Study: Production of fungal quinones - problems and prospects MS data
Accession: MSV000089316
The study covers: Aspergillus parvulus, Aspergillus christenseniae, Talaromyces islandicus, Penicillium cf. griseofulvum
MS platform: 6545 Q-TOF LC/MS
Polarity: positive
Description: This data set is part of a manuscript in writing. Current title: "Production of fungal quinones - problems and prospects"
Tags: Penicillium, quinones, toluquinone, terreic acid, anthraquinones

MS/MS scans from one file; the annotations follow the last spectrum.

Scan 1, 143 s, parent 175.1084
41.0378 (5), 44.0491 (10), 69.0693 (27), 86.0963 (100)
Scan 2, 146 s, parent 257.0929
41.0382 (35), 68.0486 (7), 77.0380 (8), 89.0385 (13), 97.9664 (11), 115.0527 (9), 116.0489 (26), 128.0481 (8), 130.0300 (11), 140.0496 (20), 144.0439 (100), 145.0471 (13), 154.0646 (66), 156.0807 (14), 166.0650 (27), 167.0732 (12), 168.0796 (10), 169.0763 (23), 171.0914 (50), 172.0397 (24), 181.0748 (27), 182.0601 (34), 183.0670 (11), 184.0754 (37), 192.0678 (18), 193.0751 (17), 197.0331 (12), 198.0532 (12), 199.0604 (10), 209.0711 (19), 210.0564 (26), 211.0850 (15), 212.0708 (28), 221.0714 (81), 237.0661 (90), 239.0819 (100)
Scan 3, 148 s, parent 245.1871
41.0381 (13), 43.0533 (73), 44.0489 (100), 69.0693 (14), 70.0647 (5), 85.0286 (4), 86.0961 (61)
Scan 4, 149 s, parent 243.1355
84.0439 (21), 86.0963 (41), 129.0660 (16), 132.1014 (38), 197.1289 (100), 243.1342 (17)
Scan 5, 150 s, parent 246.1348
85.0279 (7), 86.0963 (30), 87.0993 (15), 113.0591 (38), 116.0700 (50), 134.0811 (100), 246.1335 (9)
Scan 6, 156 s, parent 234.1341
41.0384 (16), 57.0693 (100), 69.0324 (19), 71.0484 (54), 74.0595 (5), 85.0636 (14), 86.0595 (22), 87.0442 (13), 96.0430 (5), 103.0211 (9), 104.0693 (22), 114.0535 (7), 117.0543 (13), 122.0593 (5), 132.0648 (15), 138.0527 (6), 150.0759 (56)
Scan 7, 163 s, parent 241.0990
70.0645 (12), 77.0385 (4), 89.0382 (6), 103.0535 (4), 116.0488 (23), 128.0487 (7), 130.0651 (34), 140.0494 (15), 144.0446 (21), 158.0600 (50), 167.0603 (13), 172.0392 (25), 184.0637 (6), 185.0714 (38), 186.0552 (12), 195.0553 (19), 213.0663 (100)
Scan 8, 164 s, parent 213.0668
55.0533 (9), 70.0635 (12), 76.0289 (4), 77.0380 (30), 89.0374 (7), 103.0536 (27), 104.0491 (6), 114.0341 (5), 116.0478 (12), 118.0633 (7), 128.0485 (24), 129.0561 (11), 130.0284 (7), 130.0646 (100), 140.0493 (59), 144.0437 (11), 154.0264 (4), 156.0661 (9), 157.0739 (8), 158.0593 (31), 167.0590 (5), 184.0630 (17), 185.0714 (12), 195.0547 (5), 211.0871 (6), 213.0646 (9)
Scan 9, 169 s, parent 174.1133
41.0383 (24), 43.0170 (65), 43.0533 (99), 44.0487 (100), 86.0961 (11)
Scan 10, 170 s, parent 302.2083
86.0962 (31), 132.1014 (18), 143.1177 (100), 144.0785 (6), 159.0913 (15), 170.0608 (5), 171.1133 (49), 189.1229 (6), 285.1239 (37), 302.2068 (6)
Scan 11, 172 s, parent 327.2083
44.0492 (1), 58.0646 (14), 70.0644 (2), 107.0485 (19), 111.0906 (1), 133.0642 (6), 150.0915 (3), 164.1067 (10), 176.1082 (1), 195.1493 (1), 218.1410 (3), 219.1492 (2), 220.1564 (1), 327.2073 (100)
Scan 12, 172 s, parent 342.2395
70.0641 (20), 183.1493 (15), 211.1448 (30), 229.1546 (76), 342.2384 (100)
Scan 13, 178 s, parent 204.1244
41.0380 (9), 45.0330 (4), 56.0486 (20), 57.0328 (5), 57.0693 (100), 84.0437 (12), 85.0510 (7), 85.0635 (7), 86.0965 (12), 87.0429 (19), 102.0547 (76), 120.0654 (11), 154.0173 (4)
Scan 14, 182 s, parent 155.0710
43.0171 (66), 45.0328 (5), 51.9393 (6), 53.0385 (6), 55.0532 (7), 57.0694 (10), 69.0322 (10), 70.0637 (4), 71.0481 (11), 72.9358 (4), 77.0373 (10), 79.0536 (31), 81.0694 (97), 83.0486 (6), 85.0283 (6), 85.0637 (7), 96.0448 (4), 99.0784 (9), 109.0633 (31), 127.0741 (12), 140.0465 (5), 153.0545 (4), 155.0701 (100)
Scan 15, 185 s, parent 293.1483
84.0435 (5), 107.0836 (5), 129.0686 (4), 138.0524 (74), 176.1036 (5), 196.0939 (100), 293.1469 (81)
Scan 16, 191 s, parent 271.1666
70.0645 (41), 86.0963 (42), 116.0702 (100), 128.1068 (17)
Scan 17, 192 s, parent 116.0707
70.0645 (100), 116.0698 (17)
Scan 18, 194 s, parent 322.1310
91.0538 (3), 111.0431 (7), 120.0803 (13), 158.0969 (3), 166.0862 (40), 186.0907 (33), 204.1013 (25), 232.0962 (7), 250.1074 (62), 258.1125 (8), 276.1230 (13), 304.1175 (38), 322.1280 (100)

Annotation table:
1 (175.1084): C7H15N2O3+; most likely C7H14N2O3 as [M+H]+. No structure assigned. Likely class: Carboxylic acids and derivatives. Estimated probability 0.97.
Peak formulas, by exact mass: 41.0378: C3H5+; 44.0491: C2H6N+; 69.0693: C5H9+; 86.0963: C5H12N+
Candidates for C7H14N2O3 [M+H]+, with the chance of each: CC(C)CC(NC(N)=O)C(=O)O (0.26); CC(C)CC(N)C(=O)NC(=O)O (in silico) (0.05); other (0.69)
2 (257.0929): Ion C14H13N2O3+; neutral C14H12N2O3, RDBE 10; structure open.
Peak formulas, by exact mass: 41.0382: C3H5+; 68.0486: C4H6N+; 77.0380: C6H5+; 89.0385: C7H5+; 116.0489: C8H6N+; 140.0496: C10H6N+; 144.0439: C9H6NO+; 154.0646: C11H8N+; 156.0807: C11H10N+; 166.0650: C12H8N+; 167.0732: C12H9N+•; 168.0796: C12H10N+; 169.0763: C11H9N2+; 171.0914: C11H11N2+; 172.0397: C10H6NO2+; 181.0748: C12H9N2+; 182.0601: C12H8NO+; 183.0670: C12H9NO+•; 184.0754: C12H10NO+; 192.0678: C13H8N2+•; 193.0751: C13H9N2+; 209.0711: C13H9N2O+; 211.0850: C13H11N2O+; 212.0708: C13H10NO2+; 221.0714: C14H9N2O+; 239.0819: C14H11N2O2+
3 (245.1871): [M+H]+ of Leucylleucine (C12H24N2O3); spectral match. CC(C)CC(N)C(O)=NC(CC(C)C)C(=O)O A positional isomer or stereoisomer could give the same spectrum. Belongs to Organic acids and derivatives > Carboxylic acids and derivatives.
Peak formulas, by exact mass: 41.0381: C3H5+; 43.0533: C3H7+; 44.0489: C2H6N+; 69.0693: C5H9+; 86.0961: C5H12N+
4 (243.1355): C11H19N2O4+; most likely C11H18N2O4 as [M+H]+. No structure assigned. Likely class: Carboxylic acids and derivatives. Estimated probability 0.83.
Peak formulas, by exact mass: 84.0439: C4H6NO+; 86.0963: C5H12N+; 129.0660: C5H9N2O2+; 132.1014: C6H14NO2+; 197.1289: C10H17N2O2+; 243.1342: C11H19N2O4+ precursor
Candidates for C11H18N2O4 [M+H]+, with the chance of each: 3-(5-butan-2-yl-3,6-dioxopiperazin-2-yl)propanoic acid, CCC(C)C1NC(=O)C(CCC(=O)O)NC1=O (0.07); PyroglutamylIsoleucine, CCC(C)C(NC(=O)C1CCC(=O)N1)C(=O)O (0.06); Pyroglutamylleucine, CC(C)CC(NC(=O)C1CCC(=O)N1)C(=O)O (0.05); other (0.82)
5 (246.1348): C11H20NO5+; most likely C11H19NO5 as [M+H]+. No structure assigned.
Peak formulas, by exact mass: 85.0279: C4H5O2+; 86.0963: C5H12N+; 113.0591: C6H9O2+; 116.0700: C5H10NO2+; 134.0811: C5H12NO3+; 246.1335: C11H20NO5+ precursor
6 (234.1341): C10H20NO5+; most likely C10H19NO5 as [M+H]+. No structure assigned. Estimated probability 0.95.
Peak formulas, by exact mass: 41.0384: C3H5+; 57.0693: C4H9+; 69.0324: C4H5O+; 71.0484: C4H7O+; 74.0595: C3H8NO+; 85.0636: C5H9O+; 86.0595: C4H8NO+; 87.0442: C4H7O2+; 117.0543: C5H9O3+; 122.0593: C7H8NO+; 132.0648: C5H10NO3+; 150.0759: C5H12NO4+
7 (241.0990): C14H13N2O2+; most likely C14H12N2O2 as [M+H]+. No structure assigned.
Peak formulas, by exact mass: 70.0645: C4H8N+; 77.0385: C6H5+; 89.0382: C7H5+; 103.0535: C8H7+; 116.0488: C8H6N+; 128.0487: C9H6N+; 130.0651: C9H8N+; 140.0494: C10H6N+; 144.0446: C9H6NO+; 158.0600: C10H8NO+; 167.0603: C11H7N2+; 172.0392: C10H6NO2+; 185.0714: C11H9N2O+; 186.0552: C11H8NO2+; 195.0553: C12H7N2O+; 213.0663: C12H9N2O2+
8 (213.0668): Ion formula C12H9N2O2+; adduct and structure open.
Peak formulas, by exact mass: 77.0380: C6H5+; 89.0374: C7H5+; 103.0536: C8H7+; 104.0491: C7H6N+; 128.0485: C9H6N+; 129.0561: C9H7N+•; 130.0646: C9H8N+; 140.0493: C10H6N+; 144.0437: C9H6NO+; 158.0593: C10H8NO+; 167.0590: C11H7N2+; 184.0630: C11H8N2O+•; 185.0714: C11H9N2O+; 195.0547: C12H7N2O+; 213.0646: C12H9N2O2+ precursor
9 (174.1133): N-acetyl-l-leucine, C8H15NO3, [M+H]+, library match (level 2). SMILES CC(O)=NC(CC(C)C)C(=O)O Isomers are not excluded.
Peak formulas, by exact mass: 41.0383: C3H5+; 43.0170: C2H3O+; 43.0533: C3H7+; 44.0487: C2H6N+; 86.0961: C5H12N+
10 (302.2083): C14H28N3O4+; most likely C14H27N3O4 as [M+H]+. No structure assigned. Estimated probability 0.95.
Peak formulas, by exact mass: 86.0962: C5H12N+; 132.1014: C6H14NO2+; 143.1177: C7H15N2O+; 159.0913: C10H11N2+; 171.1133: C8H15N2O2+; 189.1229: C8H17N2O3+; 302.2068: C14H28N3O4+ precursor
Candidates for C14H27N3O4 [M+H]+, with the chance of each: Gly-Leu-Leu, CC(C)CC(NC(=O)C(CC(C)C)NC(=O)CN)C(=O)O (0.07); Gly-Leu-Ile, CCC(C)C(NC(=O)C(CC(C)C)NC(=O)CN)C(=O)O (0.06); CC(C)CC(N)C(=O)NCC(=O)NC(CC(C)C)C(=O)O (0.05); other (0.82)
11 (327.2083): Ion formula C20H27N2O2+; adduct and structure open.
Peak formulas, by exact mass: 44.0492: C2H6N+; 58.0646: C3H8N+; 70.0644: C4H8N+; 107.0485: C7H7O+; 111.0906: C6H11N2+; 133.0642: C9H9O+; 150.0915: C9H12NO+; 164.1067: C10H14NO+; 195.1493: C11H19N2O+; 218.1410: C13H18N2O+•; 219.1492: C13H19N2O+; 327.2073: C20H27N2O2+ precursor
12 (342.2395): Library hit: diprotin A; C17H31N3O4; [M+H]+; CCC(C)C(N)C(=O)N1CCCC1C(=O)NC(C(=O)O)C(C)CC. Regioisomers cannot be ruled out by MS2. Belongs to Organic acids and derivatives > Carboxylic acids and derivatives.
Peak formulas, by exact mass: 70.0641: C4H8N+; 183.1493: C10H19N2O+; 229.1546: C11H21N2O3+; 342.2384: C17H32N3O4+ precursor
13 (204.1244): Ion formula C9H18NO4+; adduct and structure open.
Peak formulas, by exact mass: 41.0380: C3H5+; 45.0330: C2H5O+; 56.0486: C3H6N+; 57.0328: C3H5O+; 57.0693: C4H9+; 84.0437: C4H6NO+; 86.0965: C5H12N+; 87.0429: C4H7O2+; 102.0547: C4H8NO2+; 120.0654: C4H10NO3+
14 (155.0710): Ion formula C8H11O3+; adduct and structure open.
Peak formulas, by exact mass: 43.0171: C2H3O+; 45.0328: C2H5O+; 53.0385: C4H5+; 55.0532: C4H7+; 57.0694: C4H9+; 71.0481: C4H7O+; 79.0536: C6H7+; 81.0694: C6H9+; 83.0486: C5H7O+; 85.0283: C4H5O2+; 85.0637: C5H9O+; 127.0741: C7H11O2+; 155.0701: C8H11O3+ precursor
15 (293.1483): C13H22N2NaO4+; most likely C13H22N2O4 as [M+Na]+. No structure assigned. Likely class: Carboxylic acids and derivatives.
Peak formulas, by exact mass: 84.0435: C4H6NO+; 129.0686: C10H9+; 138.0524: C5H9NNaO2+; 176.1036: C9H15NNaO+; 196.0939: C8H15NNaO3+; 293.1469: C13H22N2NaO4+ precursor
Candidates for C13H22N2O4 [M+Na]+, with the chance of each: CC(=O)NC(CC(C)C)C(=O)N1CCCC1C(=O)O (0.07); CCC(C)C(NC(C)=O)C(=O)N1CCCC1C(=O)O (in silico) (0.04); other (0.89)
16 (271.1666): C13H23N2O4+; most likely C13H22N2O4 as [M+H]+. No structure assigned. Likely class: Carboxylic acids and derivatives. Estimated probability 0.99.
Peak formulas, by exact mass: 70.0645: C4H8N+; 86.0963: C5H12N+; 116.0702: C5H10NO2+; 128.1068: C7H14NO+
Candidates for C13H22N2O4 [M+H]+, with the chance of each: CC(=O)NC(CC(C)C)C(=O)N1CCCC1C(=O)O (0.10); CCC(C)C(NC(C)=O)C(=O)N1CCCC1C(=O)O (in silico) (0.07); other (0.83)
17 (116.0707): Ion formula C5H10NO2+; adduct and structure open. Likely class: Carboxylic acids and derivatives. Estimated probability 1.00.
Peak formulas, by exact mass: 70.0645: C4H8N+; 116.0698: C5H10NO2+ precursor
Candidates for C5H9NO2 [M+H]+, with the chance of each: Proline, O=C(O)C1CCCN1 (0.14); other (0.86)
18 (322.1310): C16H20NO6+; most likely C16H19NO6 as [M+H]+. No structure assigned. Likely class: Carboxylic acids and derivatives.
Peak formulas, by exact mass: 91.0538: C7H7+; 111.0431: C6H7O2+; 120.0803: C8H10N+; 158.0969: C11H12N+; 166.0862: C9H12NO2+; 186.0907: C12H12NO+; 204.1013: C12H14NO2+; 232.0962: C13H14NO3+; 250.1074: C13H16NO4+; 258.1125: C15H16NO3+; 276.1230: C15H18NO4+; 304.1175: C16H18NO5+; 322.1280: C16H20NO6+ precursor
